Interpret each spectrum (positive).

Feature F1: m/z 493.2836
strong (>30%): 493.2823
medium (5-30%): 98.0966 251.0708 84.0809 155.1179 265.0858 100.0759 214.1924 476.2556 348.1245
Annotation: C28H37N4O4+; most likely C28H36N4O4 as [M+H]+. No structure assigned. Confidence 0.97. Retention time: 126 s.
Chance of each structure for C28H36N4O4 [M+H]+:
  O=C1C2c3cc(ccc3OC2c2ccc(O)cc2)C2CC(O)=NCCCN1CCCCNCCCN2: 28%
  O=C1CC2NCCCNCCCCN(CCCN1)C(=O)C=Cc1ccc(O)c(c1)Oc1ccc2cc1: 17%
  O=C1CC2NCCCCNCCCN(CCCN1)C(=O)C1c3cc2ccc3OC1c1ccc(O)cc1: 5%
  O=C1CC2NCCCNCCCCN(CCCN1)C(=O)C1c3c(cccc32)OC1c1ccc(O)cc1: 4%
  other: 46%
Annotated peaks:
  m/z 84.0809 C5H10N+
  m/z 98.0966 C6H12N+
  m/z 100.0759 C5H10NO+
  m/z 155.1179 C8H15N2O+
  m/z 214.1924 C11H24N3O+
  m/z 251.0708 C16H11O3+
  m/z 265.0858 C17H13O3+
  m/z 348.1245 C21H18NO4+ loss of C7H19N3
  m/z 476.2556 C28H34N3O4+ loss of NH3
  m/z 493.2823 C28H37N4O4+ (precursor)

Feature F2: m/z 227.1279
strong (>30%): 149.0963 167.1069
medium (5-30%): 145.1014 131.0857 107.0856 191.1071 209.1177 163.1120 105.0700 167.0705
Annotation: The ion is C12H19O4+. Confidence 1.00. Retention time: 142 s.
Annotated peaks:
  m/z 105.0700 C8H9+ loss of C4H10O4
  m/z 107.0856 C8H11+ loss of C4H8O4
  m/z 131.0857 C10H11+ loss of C2H8O4
  m/z 145.1014 C11H13+ loss of CH6O4
  m/z 149.0963 C10H13O+ loss of C2H6O3
  m/z 163.1120 C11H15O+ loss of CH2O2 + H2O
  m/z 167.0705 C9H11O3+ loss of C3H8O
  m/z 167.1069 C10H15O2+ loss of C2H4O2
  m/z 191.1071 C12H15O2+ loss of 2 H2O
  m/z 209.1177 C12H17O3+ loss of H2O

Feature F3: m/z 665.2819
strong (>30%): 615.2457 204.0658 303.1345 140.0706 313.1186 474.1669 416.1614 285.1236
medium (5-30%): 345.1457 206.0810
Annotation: C34H41N4O10+; most likely C34H40N4O10 as [M+H]+. No structure assigned. Likely class: Tetrapyrroles and derivatives. Confidence 0.96. Retention time: 144 s.
Annotated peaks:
  m/z 140.0706 C7H10NO2+
  m/z 204.0658 C11H10NO3+
  m/z 206.0810 C11H12NO3+
  m/z 285.1236 C16H17N2O3+
  m/z 303.1345 C16H19N2O4+
  m/z 313.1186 C17H17N2O4+
  m/z 345.1457 C18H21N2O5+
  m/z 416.1614 C24H22N3O4+
  m/z 474.1669 C26H24N3O6+ loss of C8H17NO4
  m/z 615.2457 C33H35N4O8+ loss of CH6O2

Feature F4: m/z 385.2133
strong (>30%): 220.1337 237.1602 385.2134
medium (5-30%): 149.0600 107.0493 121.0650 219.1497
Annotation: The ion is C22H29N2O4+. Confidence 0.99. Retention time: 159 s.
Annotated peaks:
  m/z 107.0493 C7H7O+
  m/z 121.0650 C8H9O+
  m/z 149.0600 C9H9O2+
  m/z 219.1497 C13H19N2O+ loss of C9H10O3
  m/z 220.1337 C13H18NO2+ loss of C9H11NO2
  m/z 237.1602 C13H21N2O2+ loss of C9H8O2
  m/z 385.2134 C22H29N2O4+ (precursor)

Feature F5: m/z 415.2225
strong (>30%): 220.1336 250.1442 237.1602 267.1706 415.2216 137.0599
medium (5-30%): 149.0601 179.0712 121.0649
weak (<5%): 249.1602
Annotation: C23H31N2O5+; most likely C23H30N2O5 as [M+H]+. No structure assigned. Confidence 1.00. Retention time: 162 s.
Chance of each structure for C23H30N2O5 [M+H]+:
  COc1cc(CCC(=O)NCCCCNC(=O)CCc2ccc(O)cc2)ccc1O (in silico): 20%
  other: 80%
Annotated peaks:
  m/z 121.0649 C8H9O+
  m/z 137.0599 C8H9O2+
  m/z 149.0601 C9H9O2+
  m/z 179.0712 C10H11O3+
  m/z 220.1336 C13H18NO2+ loss of C10H13NO3
  m/z 237.1602 C13H21N2O2+ loss of C10H10O3
  m/z 249.1602 C14H21N2O2+ loss of C9H10O3
  m/z 250.1442 C14H20NO3+ loss of C9H11NO2
  m/z 267.1706 C14H23N2O3+ loss of C9H8O2
  m/z 415.2216 C23H31N2O5+ (precursor)

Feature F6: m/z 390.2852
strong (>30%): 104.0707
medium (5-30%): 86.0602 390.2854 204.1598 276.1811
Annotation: Formula only (level 4): ion C20H40NO6+; adduct uncertain. Retention time: 168 s.
Annotated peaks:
  m/z 204.1598 C10H22NO3+ loss of C10H18O3
  m/z 276.1811 C13H26NO5+ loss of C7H14O
  m/z 390.2854 C20H40NO6+ (precursor)

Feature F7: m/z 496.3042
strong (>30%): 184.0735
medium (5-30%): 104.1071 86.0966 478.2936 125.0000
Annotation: Lipid PC 15:0 (C23H46NO8P, [M+H]+); chains and positions are not fixed. Confidence 0.95. Retention time: 169 s.
Annotated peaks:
  m/z 86.0966 C5H12N+
  m/z 104.1071 C5H14NO+
  m/z 125.0000 C2H6O4P+
  m/z 184.0735 C5H15NO4P+
  m/z 478.2936 C23H45NO7P+ loss of H2O

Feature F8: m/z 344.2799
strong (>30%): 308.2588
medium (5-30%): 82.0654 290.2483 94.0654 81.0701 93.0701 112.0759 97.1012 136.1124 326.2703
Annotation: The ion is C19H38NO4+. Confidence 1.00. Retention time: 174 s.
Annotated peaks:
  m/z 81.0701 C6H9+
  m/z 82.0654 C5H8N+
  m/z 93.0701 C7H9+
  m/z 94.0654 C6H8N+
  m/z 97.1012 C7H13+
  m/z 112.0759 C6H10NO+
  m/z 136.1124 C9H14N+
  m/z 290.2483 C19H32NO+ loss of 3 H2O
  m/z 308.2588 C19H34NO2+ loss of 2 H2O
  m/z 326.2703 C19H36NO3+ loss of H2O

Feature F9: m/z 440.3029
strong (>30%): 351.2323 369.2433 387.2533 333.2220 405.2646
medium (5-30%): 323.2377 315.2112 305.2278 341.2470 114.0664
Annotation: C24H42NO6+; most likely C24H38O6 as [M+NH4]+. No structure assigned. Likely class: Steroids and steroid derivatives. Confidence 0.96. Retention time: 177 s.
Chance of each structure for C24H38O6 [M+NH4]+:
  CC(CCC(=O)O)C1CCC2C3C(O)CC4CC(O)CCC4(C)C3C(=O)C(O)C12C: 15%
  CC(CCC(=O)O)C1CCC2C3C(=O)C(O)C4CC(O)CCC4(C)C3CC(O)C12C: 11%
  CC(CCC(=O)O)C1CCC2C3C(O)CC4CC(O)CCC4(C)C3(O)CC(=O)C12C: 4%
  other: 70%
Annotated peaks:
  m/z 305.2278 C23H29+ loss of CH13NO6
  m/z 323.2377 C23H31O+ loss of CH11NO5
  m/z 341.2470 C23H33O2+ loss of CH9NO4
  m/z 351.2323 C24H31O2+ loss of H11NO4
  m/z 369.2433 C24H33O3+ loss of H9NO3
  m/z 387.2533 C24H35O4+ loss of 2 H2O + NH3
  m/z 405.2646 C24H37O5+ loss of H2O + NH3

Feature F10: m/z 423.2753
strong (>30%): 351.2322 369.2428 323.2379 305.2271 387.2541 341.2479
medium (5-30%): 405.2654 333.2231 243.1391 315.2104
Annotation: C24H39O6+; most likely C24H38O6 as [M+H]+. No structure assigned. Likely class: Steroids and steroid derivatives. Confidence 0.97. Retention time: 177 s.
Chance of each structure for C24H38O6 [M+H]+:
  CC(CCC(=O)O)C1CCC2C3C(=O)C(O)C4CC(O)CCC4(C)C3CC(O)C12C: 9%
  CC(CCC(=O)O)C1CCC2C3C(O)CC4CC(O)CCC4(C)C3C(=O)C(O)C12C: 8%
  other: 83%
Annotated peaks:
  m/z 305.2271 C23H29+ loss of CH10O6
  m/z 323.2379 C23H31O+ loss of CH8O5
  m/z 341.2479 C23H33O2+ loss of CH6O4
  m/z 351.2322 C24H31O2+ loss of H8O4
  m/z 369.2428 C24H33O3+ loss of 3 H2O
  m/z 387.2541 C24H35O4+ loss of 2 H2O
  m/z 405.2654 C24H37O5+ loss of H2O

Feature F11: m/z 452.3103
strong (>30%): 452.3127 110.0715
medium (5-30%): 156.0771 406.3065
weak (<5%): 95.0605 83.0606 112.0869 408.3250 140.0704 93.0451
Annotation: C24H42N3O5+; most likely C24H41N3O5 as [M+H]+. No structure assigned. Confidence 0.91. Retention time: 181 s.
Chance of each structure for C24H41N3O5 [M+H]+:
  O=C(O)CCCCCCCCCCCCCCCCC(=O)NC(Cc1cnc[nH]1)C(=O)O (in silico): 9%
  O=C(CCCCCCCC1OC1CCCCCCCCO)NC(Cc1cnc[nH]1)C(=O)O (in silico): 5%
  other: 86%
Annotated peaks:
  m/z 83.0606 C4H7N2+
  m/z 95.0605 C5H7N2+
  m/z 110.0715 C5H8N3+
  m/z 112.0869 C5H10N3+
  m/z 140.0704 C7H10NO2+
  m/z 156.0771 C6H10N3O2+
  m/z 406.3065 C23H40N3O3+ loss of CH2O2
  m/z 452.3127 C24H42N3O5+ (precursor)

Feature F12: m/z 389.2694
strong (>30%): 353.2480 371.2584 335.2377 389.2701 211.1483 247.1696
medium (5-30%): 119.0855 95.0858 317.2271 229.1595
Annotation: The ion is C24H37O4+. Likely class: Steroids and steroid derivatives. Confidence 1.00. Retention time: 196 s.
Annotated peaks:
  m/z 95.0858 C7H11+
  m/z 119.0855 C9H11+
  m/z 211.1483 C16H19+ loss of C8H18O4
  m/z 229.1595 C16H21O+ loss of C8H16O3
  m/z 247.1696 C16H23O2+ loss of C8H14O2
  m/z 317.2271 C24H29+ loss of H8O4
  m/z 335.2377 C24H31O+ loss of 3 H2O
  m/z 353.2480 C24H33O2+ loss of 2 H2O
  m/z 371.2584 C24H35O3+ loss of H2O
  m/z 389.2701 C24H37O4+ (precursor)

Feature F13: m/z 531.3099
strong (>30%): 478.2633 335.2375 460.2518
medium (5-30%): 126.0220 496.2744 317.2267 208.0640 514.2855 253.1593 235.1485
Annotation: C26H47N2O7S+; most likely C26H43NO7S as [M+NH4]+. No structure assigned. Likely class: Steroids and steroid derivatives. Confidence 0.98. Retention time: 197 s.
Chance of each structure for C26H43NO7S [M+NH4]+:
  7-oxo-taurodeoxycholate, CC(CCC(=O)NCCS(=O)(=O)O)C1CCC2C3C(=O)CC4CC(O)CCC4(C)C3CC(O)C12C: 44%
  other: 56%
Annotated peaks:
  m/z 126.0220 C2H8NO3S+
  m/z 208.0640 C7H14NO4S+
  m/z 460.2518 C26H38NO4S+ loss of H9NO3
  m/z 478.2633 C26H40NO5S+ loss of 2 H2O + NH3
  m/z 496.2744 C26H42NO6S+ loss of H2O + NH3
  m/z 514.2855 C26H44NO7S+ loss of NH3

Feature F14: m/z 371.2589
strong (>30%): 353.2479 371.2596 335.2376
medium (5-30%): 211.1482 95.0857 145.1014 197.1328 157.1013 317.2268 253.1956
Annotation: The ion is C24H35O3+. Likely class: Steroids and steroid derivatives. Confidence 1.00. Retention time: 198 s.
Annotated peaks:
  m/z 95.0857 C7H11+
  m/z 145.1014 C11H13+
  m/z 157.1013 C12H13+
  m/z 197.1328 C15H17+ loss of C9H18O3
  m/z 211.1482 C16H19+ loss of C8H16O3
  m/z 253.1956 C19H25+ loss of C5H10O3
  m/z 317.2268 C24H29+ loss of 3 H2O
  m/z 335.2376 C24H31O+ loss of 2 H2O
  m/z 353.2479 C24H33O2+ loss of H2O
  m/z 371.2596 C24H35O3+ (precursor)

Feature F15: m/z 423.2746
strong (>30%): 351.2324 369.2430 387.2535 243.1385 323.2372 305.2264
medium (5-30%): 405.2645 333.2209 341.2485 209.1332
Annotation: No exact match. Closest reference: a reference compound, CCC(CO)OC(=O)CCC(C)C1CCC2C3C(=O)CC4CC(O)CCC4(C)C3CC(=O)C12C ([M+H]+ 477.3211), shifted by -54.0470 (-C4H6). So [M+H]+ of C24H38O6. Treat the relationship as a lead only. Retention time: 200 s.
Annotated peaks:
  m/z 209.1332 C16H17+
  m/z 305.2264 C23H29+ loss of CH10O6
  m/z 323.2372 C23H31O+ loss of CH8O5
  m/z 333.2209 C24H29O+ loss of H10O5
  m/z 341.2485 C23H33O2+ loss of CH6O4
  m/z 351.2324 C24H31O2+ loss of H8O4
  m/z 369.2430 C24H33O3+ loss of 3 H2O
  m/z 387.2535 C24H35O4+ loss of 2 H2O
  m/z 405.2645 C24H37O5+ loss of H2O

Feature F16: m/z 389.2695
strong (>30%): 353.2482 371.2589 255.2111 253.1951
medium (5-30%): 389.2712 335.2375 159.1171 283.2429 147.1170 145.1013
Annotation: The ion is C24H37O4+. Confidence 0.98. Retention time: 204 s.
Annotated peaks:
  m/z 145.1013 C11H13+
  m/z 147.1170 C11H15+
  m/z 159.1171 C12H15+
  m/z 253.1951 C19H25+ loss of C5H12O4
  m/z 255.2111 C19H27+ loss of C5H10O4
  m/z 283.2429 C21H31+ loss of C3H6O4
  m/z 335.2375 C24H31O+ loss of 3 H2O
  m/z 353.2482 C24H33O2+ loss of 2 H2O
  m/z 371.2589 C24H35O3+ loss of H2O
  m/z 389.2712 C24H37O4+ (precursor)

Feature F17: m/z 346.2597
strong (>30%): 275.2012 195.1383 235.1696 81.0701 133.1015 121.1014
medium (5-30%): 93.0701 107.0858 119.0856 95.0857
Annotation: C18H36NO5+; most likely C18H32O5 as [M+NH4]+. No structure assigned. Likely class: Fatty Acyls. Confidence 0.95. Retention time: 207 s.
Annotated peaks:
  m/z 81.0701 C6H9+
  m/z 93.0701 C7H9+
  m/z 95.0857 C7H11+
  m/z 107.0858 C8H11+
  m/z 119.0856 C9H11+
  m/z 121.1014 C9H13+
  m/z 133.1015 C10H13+
  m/z 235.1696 C15H23O2+ loss of C3H13NO3
  m/z 275.2012 C18H27O2+ loss of H9NO3

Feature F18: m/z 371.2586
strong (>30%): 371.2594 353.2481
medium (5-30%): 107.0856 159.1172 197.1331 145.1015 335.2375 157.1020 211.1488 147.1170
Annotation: The ion is C24H35O3+. Likely class: Steroids and steroid derivatives. Confidence 1.00. Retention time: 208 s.
Annotated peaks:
  m/z 107.0856 C8H11+
  m/z 145.1015 C11H13+
  m/z 147.1170 C11H15+
  m/z 157.1020 C12H13+
  m/z 159.1172 C12H15+
  m/z 197.1331 C15H17+ loss of C9H18O3
  m/z 211.1488 C16H19+ loss of C8H16O3
  m/z 335.2375 C24H31O+ loss of 2 H2O
  m/z 353.2481 C24H33O2+ loss of H2O
  m/z 371.2594 C24H35O3+ (precursor)

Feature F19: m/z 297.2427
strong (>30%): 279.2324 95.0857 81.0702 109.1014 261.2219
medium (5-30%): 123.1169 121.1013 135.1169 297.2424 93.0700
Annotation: The ion is C18H33O3+. Confidence 1.00. Retention time: 216 s.
Annotated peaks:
  m/z 81.0702 C6H9+
  m/z 93.0700 C7H9+
  m/z 95.0857 C7H11+
  m/z 109.1014 C8H13+ loss of C10H20O3
  m/z 121.1013 C9H13+ loss of C9H20O3
  m/z 123.1169 C9H15+ loss of C9H18O3
  m/z 135.1169 C10H15+ loss of C8H18O3
  m/z 261.2219 C18H29O+ loss of 2 H2O
  m/z 279.2324 C18H31O2+ loss of H2O
  m/z 297.2424 C18H33O3+ (precursor)

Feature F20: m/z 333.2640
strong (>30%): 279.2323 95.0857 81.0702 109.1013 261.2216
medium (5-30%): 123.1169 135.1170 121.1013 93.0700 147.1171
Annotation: C18H37O5+; most likely C18H36O5 as [M+H]+. No structure assigned. Likely class: Fatty Acyls. Confidence 1.00. Retention time: 216 s.
Annotated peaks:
  m/z 81.0702 C6H9+
  m/z 93.0700 C7H9+
  m/z 95.0857 C7H11+
  m/z 109.1013 C8H13+
  m/z 121.1013 C9H13+
  m/z 123.1169 C9H15+
  m/z 135.1170 C10H15+ loss of C8H22O5
  m/z 147.1171 C11H15+ loss of C7H22O5
  m/z 261.2216 C18H29O+ loss of H8O4
  m/z 279.2323 C18H31O2+ loss of 3 H2O

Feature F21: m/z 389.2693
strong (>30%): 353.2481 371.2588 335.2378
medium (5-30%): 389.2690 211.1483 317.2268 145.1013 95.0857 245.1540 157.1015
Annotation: The ion is C24H37O4+. Confidence 1.00. Retention time: 220 s.
Annotated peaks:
  m/z 95.0857 C7H11+
  m/z 145.1013 C11H13+
  m/z 157.1015 C12H13+
  m/z 211.1483 C16H19+ loss of C8H18O4
  m/z 245.1540 C16H21O2+ loss of C8H16O2
  m/z 317.2268 C24H29+ loss of H8O4
  m/z 335.2378 C24H31O+ loss of 3 H2O
  m/z 353.2481 C24H33O2+ loss of 2 H2O
  m/z 371.2588 C24H35O3+ loss of H2O
  m/z 389.2690 C24H37O4+ (precursor)

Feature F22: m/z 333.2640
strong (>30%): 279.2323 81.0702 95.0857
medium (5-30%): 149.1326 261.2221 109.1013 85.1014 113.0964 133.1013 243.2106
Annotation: C18H37O5+; most likely C18H36O5 as [M+H]+. No structure assigned. Likely class: Fatty Acyls. Confidence 0.95. Retention time: 222 s.
Chance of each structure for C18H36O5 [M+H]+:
  CCCCCC(O)C(O)CC(O)CCCCCCCCC(=O)O (in silico): 5%
  9,10,13-trihydroxystearic acid, CCCCCC(O)CCC(O)C(O)CCCCCCCC(=O)O: 4%
  9,12,13-trihydroxyoctadecanoic acid, CCCCCC(O)C(O)CCC(O)CCCCCCCC(=O)O (in silico): 3%
  other: 88%
Annotated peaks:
  m/z 81.0702 C6H9+
  m/z 85.1014 C6H13+
  m/z 95.0857 C7H11+
  m/z 109.1013 C8H13+
  m/z 113.0964 C7H13O+
  m/z 133.1013 C10H13+
  m/z 149.1326 C11H17+ loss of C7H20O5
  m/z 243.2106 C18H27+ loss of H10O5
  m/z 261.2221 C18H29O+ loss of H8O4
  m/z 279.2323 C18H31O2+ loss of 3 H2O

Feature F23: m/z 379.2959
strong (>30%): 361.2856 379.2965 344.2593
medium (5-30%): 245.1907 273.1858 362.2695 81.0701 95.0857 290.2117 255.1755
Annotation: C22H39N2O3+; most likely C22H38N2O3 as [M+H]+. No structure assigned. Confidence 0.88. Retention time: 223 s.
Annotated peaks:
  m/z 81.0701 C6H9+
  m/z 95.0857 C7H11+
  m/z 245.1907 C17H25O+ loss of C5H14N2O2
  m/z 290.2117 C18H28NO2+ loss of C4H11NO
  m/z 344.2593 C22H34NO2+ loss of H2O + NH3
  m/z 361.2856 C22H37N2O2+ loss of H2O
  m/z 362.2695 C22H36NO3+ loss of NH3
  m/z 379.2965 C22H39N2O3+ (precursor)

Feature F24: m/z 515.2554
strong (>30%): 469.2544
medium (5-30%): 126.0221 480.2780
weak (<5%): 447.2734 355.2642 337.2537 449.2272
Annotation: Unknown. Retention time: 223 s.

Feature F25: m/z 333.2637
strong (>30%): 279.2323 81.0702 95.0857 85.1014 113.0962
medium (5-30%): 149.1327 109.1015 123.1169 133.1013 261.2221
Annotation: C18H37O5+; most likely C18H36O5 as [M+H]+. No structure assigned. Confidence 0.96. Retention time: 228 s.
Chance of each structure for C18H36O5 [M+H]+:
  CCCCCC(O)C(O)CC(O)CCCCCCCCC(=O)O (in silico): 5%
  9,10,13-trihydroxystearic acid, CCCCCC(O)CCC(O)C(O)CCCCCCCC(=O)O: 4%
  9,12,13-trihydroxyoctadecanoic acid, CCCCCC(O)C(O)CCC(O)CCCCCCCC(=O)O (in silico): 3%
  other: 88%
Annotated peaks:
  m/z 81.0702 C6H9+
  m/z 85.1014 C6H13+
  m/z 95.0857 C7H11+
  m/z 109.1015 C8H13+
  m/z 113.0962 C7H13O+
  m/z 123.1169 C9H15+
  m/z 133.1013 C10H13+
  m/z 149.1327 C11H17+ loss of C7H20O5
  m/z 261.2221 C18H29O+ loss of H8O4
  m/z 279.2323 C18H31O2+ loss of 3 H2O

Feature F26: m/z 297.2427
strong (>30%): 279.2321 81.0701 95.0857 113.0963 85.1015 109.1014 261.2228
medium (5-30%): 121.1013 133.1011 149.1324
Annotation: The ion is C18H33O3+. Confidence 1.00. Retention time: 229 s.
Annotated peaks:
  m/z 81.0701 C6H9+
  m/z 85.1015 C6H13+
  m/z 95.0857 C7H11+
  m/z 109.1014 C8H13+ loss of C10H20O3
  m/z 113.0963 C7H13O+ loss of C11H20O2
  m/z 121.1013 C9H13+ loss of C9H20O3
  m/z 133.1011 C10H13+ loss of C8H20O3
  m/z 149.1324 C11H17+ loss of C7H16O3
  m/z 279.2321 C18H31O2+ loss of H2O

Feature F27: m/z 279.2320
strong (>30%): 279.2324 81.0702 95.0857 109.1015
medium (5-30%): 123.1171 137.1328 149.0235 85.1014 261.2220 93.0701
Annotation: C18H30O2, [M+H]+: FA 18:3 or an isomer (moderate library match). (fatty acid) May be an in-source fragment of F25. Retention time: 230 s.
Annotated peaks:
  m/z 81.0702 C6H9+ loss of C12H22O2
  m/z 93.0701 C7H9+ loss of C11H22O2
  m/z 95.0857 C7H11+ loss of C11H20O2
  m/z 109.1015 C8H13+ loss of C10H18O2
  m/z 123.1171 C9H15+ loss of C9H16O2
  m/z 137.1328 C10H17+ loss of C8H14O2
  m/z 261.2220 C18H29O+ loss of H2O
  m/z 279.2324 C18H31O2+ (precursor)

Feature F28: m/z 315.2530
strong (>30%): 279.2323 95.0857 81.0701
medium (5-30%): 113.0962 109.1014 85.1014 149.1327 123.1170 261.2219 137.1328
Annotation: C18H35O4+; most likely C18H34O4 as [M+H]+. No structure assigned. Confidence 0.80. Retention time: 230 s.
Chance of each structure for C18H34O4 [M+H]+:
  18-hydroxy-(9,10)-epoxy-octadecanoate, O=C(O)CCCCCCCC1OC1CCCCCCCCO: 10%
  other: 90%
Annotated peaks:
  m/z 81.0701 C6H9+
  m/z 85.1014 C6H13+
  m/z 95.0857 C7H11+
  m/z 109.1014 C8H13+
  m/z 113.0962 C7H13O+
  m/z 123.1170 C9H15+ loss of C9H20O4
  m/z 137.1328 C10H17+ loss of C8H18O4
  m/z 149.1327 C11H17+ loss of C7H18O4
  m/z 261.2219 C18H29O+ loss of 3 H2O
  m/z 279.2323 C18H31O2+ loss of 2 H2O

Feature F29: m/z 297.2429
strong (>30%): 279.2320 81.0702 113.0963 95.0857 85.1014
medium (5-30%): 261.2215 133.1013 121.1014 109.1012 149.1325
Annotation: The ion is C18H33O3+. Confidence 1.00. Retention time: 234 s.
Annotated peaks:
  m/z 81.0702 C6H9+
  m/z 85.1014 C6H13+
  m/z 95.0857 C7H11+
  m/z 109.1012 C8H13+ loss of C10H20O3
  m/z 113.0963 C7H13O+ loss of C11H20O2
  m/z 121.1014 C9H13+ loss of C9H20O3
  m/z 133.1013 C10H13+ loss of C8H20O3
  m/z 149.1325 C11H17+ loss of C7H16O3
  m/z 261.2215 C18H29O+ loss of 2 H2O
  m/z 279.2320 C18H31O2+ loss of H2O

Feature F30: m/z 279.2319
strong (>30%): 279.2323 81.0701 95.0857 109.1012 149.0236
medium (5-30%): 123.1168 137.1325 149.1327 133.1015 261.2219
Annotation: Level 3: C18H30O2 | [M+H]+ | FA 18:3 or isomer. May be an in-source fragment of F29. Retention time: 235 s.
Annotated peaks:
  m/z 81.0701 C6H9+ loss of C12H22O2
  m/z 95.0857 C7H11+ loss of C11H20O2
  m/z 109.1012 C8H13+ loss of C10H18O2
  m/z 123.1168 C9H15+ loss of C9H16O2
  m/z 133.1015 C10H13+ loss of C8H18O2
  m/z 137.1325 C10H17+ loss of C8H14O2
  m/z 149.1327 C11H17+ loss of C7H14O2
  m/z 261.2219 C18H29O+ loss of H2O
  m/z 279.2323 C18H31O2+ (precursor)

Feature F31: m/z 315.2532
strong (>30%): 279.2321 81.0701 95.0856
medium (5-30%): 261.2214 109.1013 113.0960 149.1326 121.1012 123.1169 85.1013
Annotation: C18H35O4+; most likely C18H34O4 as [M+H]+. No structure assigned. Confidence 0.80. Retention time: 235 s.
Chance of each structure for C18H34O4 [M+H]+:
  18-hydroxy-(9,10)-epoxy-octadecanoate, O=C(O)CCCCCCCC1OC1CCCCCCCCO: 10%
  other: 90%
Annotated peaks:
  m/z 81.0701 C6H9+
  m/z 85.1013 C6H13+
  m/z 95.0856 C7H11+
  m/z 109.1013 C8H13+
  m/z 113.0960 C7H13O+
  m/z 121.1012 C9H13+ loss of C9H22O4
  m/z 123.1169 C9H15+ loss of C9H20O4
  m/z 149.1326 C11H17+ loss of C7H18O4
  m/z 261.2214 C18H29O+ loss of 3 H2O
  m/z 279.2321 C18H31O2+ loss of 2 H2O

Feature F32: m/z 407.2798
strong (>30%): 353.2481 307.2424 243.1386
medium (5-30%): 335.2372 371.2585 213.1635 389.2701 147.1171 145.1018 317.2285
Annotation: C24H38O5, seen as [M+H]+. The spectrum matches 3-alpha-7-beta-12-keto, CC(CCC(=O)O)C1CCC2C3C(O)CC4CC(O)CCC4(C)C3CC(=O)C12C (MSI level 2). Retention time: 239 s.
Annotated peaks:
  m/z 145.1018 C11H13+
  m/z 147.1171 C11H15+
  m/z 213.1635 C16H21+ loss of C8H18O5
  m/z 307.2424 C23H31+ loss of CH8O5
  m/z 335.2372 C24H31O+ loss of H8O4
  m/z 353.2481 C24H33O2+ loss of 3 H2O
  m/z 371.2585 C24H35O3+ loss of 2 H2O
  m/z 389.2701 C24H37O4+ loss of H2O

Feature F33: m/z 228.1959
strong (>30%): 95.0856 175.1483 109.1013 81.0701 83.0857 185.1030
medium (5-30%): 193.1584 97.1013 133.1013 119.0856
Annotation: The ion is C13H26NO2+. Likely class: Fatty Acyls. Confidence 1.00. Retention time: 247 s.
Annotated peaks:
  m/z 81.0701 C6H9+ loss of C7H17NO2
  m/z 83.0857 C6H11+ loss of C7H15NO2
  m/z 95.0856 C7H11+ loss of C6H15NO2
  m/z 97.1013 C7H13+ loss of C6H13NO2
  m/z 109.1013 C8H13+ loss of C5H13NO2
  m/z 119.0856 C9H11+ loss of C4H15NO2
  m/z 133.1013 C10H13+ loss of C3H13NO2
  m/z 175.1483 C13H19+ loss of 2 H2O + NH3
  m/z 193.1584 C13H21O+ loss of H2O + NH3

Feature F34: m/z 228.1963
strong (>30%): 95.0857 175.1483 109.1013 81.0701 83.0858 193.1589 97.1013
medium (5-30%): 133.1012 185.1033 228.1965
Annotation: The ion is C13H26NO2+. Likely class: Fatty Acyls. Confidence 1.00. Retention time: 257 s.
Annotated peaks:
  m/z 81.0701 C6H9+ loss of C7H17NO2
  m/z 83.0858 C6H11+ loss of C7H15NO2
  m/z 95.0857 C7H11+ loss of C6H15NO2
  m/z 97.1013 C7H13+ loss of C6H13NO2
  m/z 109.1013 C8H13+ loss of C5H13NO2
  m/z 133.1012 C10H13+ loss of C3H13NO2
  m/z 175.1483 C13H19+ loss of 2 H2O + NH3
  m/z 193.1589 C13H21O+ loss of H2O + NH3
  m/z 228.1965 C13H26NO2+ (precursor)

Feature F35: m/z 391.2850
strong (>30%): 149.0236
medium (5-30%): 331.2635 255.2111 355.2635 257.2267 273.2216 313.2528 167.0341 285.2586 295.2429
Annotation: The ion is C24H39O4+. Likely class: Steroids and steroid derivatives. Confidence 1.00. Retention time: 258 s.
Annotated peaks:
  m/z 149.0236 C8H5O3+
  m/z 167.0341 C8H7O4+
  m/z 255.2111 C19H27+ loss of C5H12O4
  m/z 257.2267 C19H29+ loss of C5H10O4
  m/z 273.2216 C19H29O+ loss of C5H10O3
  m/z 285.2586 C21H33+ loss of C3H6O4
  m/z 295.2429 C22H31+ loss of C2H8O4
  m/z 313.2528 C22H33O+ loss of C2H6O3
  m/z 331.2635 C22H35O2+ loss of C2H4O2
  m/z 355.2635 C24H35O2+ loss of 2 H2O

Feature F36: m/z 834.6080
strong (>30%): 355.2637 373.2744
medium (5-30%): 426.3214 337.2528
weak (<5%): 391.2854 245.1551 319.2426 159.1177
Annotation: The ion is C48H84NO10+. Confidence 0.95. Retention time: 266 s.
Annotated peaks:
  m/z 337.2528 C24H33O+
  m/z 355.2637 C24H35O2+
  m/z 373.2744 C24H37O3+
  m/z 426.3214 C24H44NO5+

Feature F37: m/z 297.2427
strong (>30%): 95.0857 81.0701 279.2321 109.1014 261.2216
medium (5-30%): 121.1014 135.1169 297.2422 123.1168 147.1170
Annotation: The ion is C18H33O3+. Confidence 1.00. Retention time: 292 s.
Annotated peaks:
  m/z 81.0701 C6H9+
  m/z 95.0857 C7H11+
  m/z 109.1014 C8H13+ loss of C10H20O3
  m/z 121.1014 C9H13+ loss of C9H20O3
  m/z 123.1168 C9H15+ loss of C9H18O3
  m/z 135.1169 C10H15+ loss of C8H18O3
  m/z 147.1170 C11H15+ loss of C7H18O3
  m/z 261.2216 C18H29O+ loss of 2 H2O
  m/z 279.2321 C18H31O2+ loss of H2O
  m/z 297.2422 C18H33O3+ (precursor)

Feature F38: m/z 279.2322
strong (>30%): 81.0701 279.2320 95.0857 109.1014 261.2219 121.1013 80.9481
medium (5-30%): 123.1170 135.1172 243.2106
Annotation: The ion is C18H31O2+. Likely class: Fatty Acyls. May be an in-source fragment. Confidence 1.00. Retention time: 292 s.
Annotated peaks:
  m/z 81.0701 C6H9+ loss of C12H22O2
  m/z 95.0857 C7H11+ loss of C11H20O2
  m/z 109.1014 C8H13+ loss of C10H18O2
  m/z 121.1013 C9H13+ loss of C9H18O2
  m/z 123.1170 C9H15+ loss of C9H16O2
  m/z 135.1172 C10H15+ loss of C8H16O2
  m/z 243.2106 C18H27+ loss of 2 H2O
  m/z 261.2219 C18H29O+ loss of H2O
  m/z 279.2320 C18H31O2+ (precursor)

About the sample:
Organism or sample type: Mus musculus
Mass spectrometer: Q Exactive
Study design: Fecal metabolomics of mice lacking the bile acid regulators Fxr and Shp (double knockout) and wild type, of both sexes, to study sex differences in bile acid excretion and liver cancer risk. Two samples come from mice given a bile acid sequestrant (cholestyramine).
Preparation in this study: Feces homogenized in 50% MeOH/water 1:10 w/v, dried, resuspended with sulfadimethoxine standard. Kinetex polar C18 UPLC, Q Exactive Orbitrap, positive ESI, data-dependent MS/MS.
This injection: material: feces; method: LC-MS/MS positive mode, Q Exactive, C18; extract: 50% methanol in water
Project: Sex differences in HCC mouse fecal
